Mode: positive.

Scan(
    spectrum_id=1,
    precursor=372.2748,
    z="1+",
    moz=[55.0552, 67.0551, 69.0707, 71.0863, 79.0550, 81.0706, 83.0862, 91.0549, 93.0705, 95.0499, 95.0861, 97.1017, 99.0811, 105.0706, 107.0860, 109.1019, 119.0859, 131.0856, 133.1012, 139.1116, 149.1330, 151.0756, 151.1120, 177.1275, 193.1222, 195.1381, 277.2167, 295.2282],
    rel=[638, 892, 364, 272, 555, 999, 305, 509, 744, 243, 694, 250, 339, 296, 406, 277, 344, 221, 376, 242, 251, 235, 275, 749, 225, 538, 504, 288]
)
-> The ion is C20H38NO5+. Collision energy 27.5.
Annotated peaks: 55.0552 = C4H7+; 67.0551 = C5H7+; 69.0707 = C5H9+; 71.0863 = C5H11+; 79.0550 = C6H7+; 81.0706 = C6H9+; 83.0862 = C6H11+; 91.0549 = C7H7+; 93.0705 = C7H9+; 95.0499 = C6H7O+; 95.0861 = C7H11+; 97.1017 = C7H13+; 99.0811 = C6H11O+; 105.0706 = C8H9+; 107.0860 = C8H11+; 109.1019 = C8H13+; 119.0859 = C9H11+; 131.0856 = C10H11+; 133.1012 = C10H13+; 139.1116 = C9H15O+; 149.1330 = C11H17+; 151.0756 = C9H11O2+; 151.1120 = C10H15O+; 177.1275 = C12H17O+; 193.1222 = C12H17O2+; 195.1381 = C12H19O2+; 277.2167 = C18H29O2+

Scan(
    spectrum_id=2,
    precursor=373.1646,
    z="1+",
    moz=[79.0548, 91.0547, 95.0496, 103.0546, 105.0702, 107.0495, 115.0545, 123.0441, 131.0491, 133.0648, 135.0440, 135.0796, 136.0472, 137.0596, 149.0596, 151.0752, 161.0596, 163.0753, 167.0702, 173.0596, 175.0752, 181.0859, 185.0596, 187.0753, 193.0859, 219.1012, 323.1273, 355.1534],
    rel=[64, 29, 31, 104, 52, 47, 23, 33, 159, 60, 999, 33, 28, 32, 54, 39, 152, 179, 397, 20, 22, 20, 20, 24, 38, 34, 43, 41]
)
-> The ion is C21H25O6+. Collision energy 27.5.
Annotated peaks: 79.0548 = C6H7+; 103.0546 = C8H7+; 105.0702 = C8H9+; 107.0495 = C7H7O+; 131.0491 = C9H7O+; 133.0648 = C9H9O+; 135.0440 = C8H7O2+; 149.0596 = C9H9O2+; 161.0596 = C10H9O2+; 163.0753 = C10H11O2+; 167.0702 = C9H11O3+; 323.1273 = C20H19O4+; 355.1534 = C21H23O5+

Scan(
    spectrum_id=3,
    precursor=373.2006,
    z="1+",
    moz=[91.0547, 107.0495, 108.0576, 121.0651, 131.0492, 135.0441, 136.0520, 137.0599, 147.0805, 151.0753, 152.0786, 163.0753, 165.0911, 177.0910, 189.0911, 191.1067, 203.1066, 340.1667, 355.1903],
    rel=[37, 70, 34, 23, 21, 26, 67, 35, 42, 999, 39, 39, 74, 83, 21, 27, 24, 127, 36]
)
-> The ion is C22H29O5+. Collision energy 27.5.
Annotated peaks: 107.0495 = C7H7O+; 147.0805 = C10H11O+; 151.0753 = C9H11O2+; 165.0911 = C10H13O2+; 177.0910 = C11H13O2+; 340.1667 = C21H24O4+•

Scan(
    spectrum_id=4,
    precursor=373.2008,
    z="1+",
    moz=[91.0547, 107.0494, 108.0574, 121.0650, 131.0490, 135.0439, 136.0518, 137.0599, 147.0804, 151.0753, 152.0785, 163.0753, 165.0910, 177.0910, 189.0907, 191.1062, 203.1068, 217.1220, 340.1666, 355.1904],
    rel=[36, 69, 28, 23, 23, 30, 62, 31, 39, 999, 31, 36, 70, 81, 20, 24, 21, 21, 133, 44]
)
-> The ion is C22H29O5+. Collision energy 27.5.
Annotated peaks: 107.0494 = C7H7O+; 151.0753 = C9H11O2+; 165.0910 = C10H13O2+; 177.0910 = C11H13O2+; 340.1666 = C21H24O4+•; 355.1904 = C22H27O4+

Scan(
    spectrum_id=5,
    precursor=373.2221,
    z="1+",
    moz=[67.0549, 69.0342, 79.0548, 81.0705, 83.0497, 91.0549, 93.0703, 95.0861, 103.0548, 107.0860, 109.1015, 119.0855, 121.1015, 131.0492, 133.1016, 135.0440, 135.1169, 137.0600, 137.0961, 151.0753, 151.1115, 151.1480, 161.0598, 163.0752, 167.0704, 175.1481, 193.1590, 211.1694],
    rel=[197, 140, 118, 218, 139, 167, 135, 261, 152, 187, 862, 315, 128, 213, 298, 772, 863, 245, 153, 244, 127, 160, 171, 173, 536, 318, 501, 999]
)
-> Ion C19H33O7+, likely [M+H]+ of C19H32O7; structure open. Collision energy 27.5.
Annotated peaks: 67.0549 = C5H7+; 69.0342 = C4H5O+; 79.0548 = C6H7+; 81.0705 = C6H9+; 83.0497 = C5H7O+; 91.0549 = C7H7+; 93.0703 = C7H9+; 95.0861 = C7H11+; 103.0548 = C8H7+; 107.0860 = C8H11+; 109.1015 = C8H13+; 119.0855 = C9H11+; 121.1015 = C9H13+; 131.0492 = C9H7O+; 133.1016 = C10H13+; 135.0440 = C8H7O2+; 135.1169 = C10H15+; 137.0600 = C8H9O2+; 137.0961 = C9H13O+; 151.0753 = C9H11O2+; 151.1115 = C10H15O+; 151.1480 = C11H19+; 161.0598 = C10H9O2+; 163.0752 = C10H11O2+; 167.0704 = C9H11O3+; 175.1481 = C13H19+; 193.1590 = C13H21O+; 211.1694 = C13H23O2+

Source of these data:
Study organism: Rostellularia procumbens
Mass spectrometer: Q Exactive
Project: Reference metabolome of Rostellularia procumbens, several tissues, redundant spectra removed
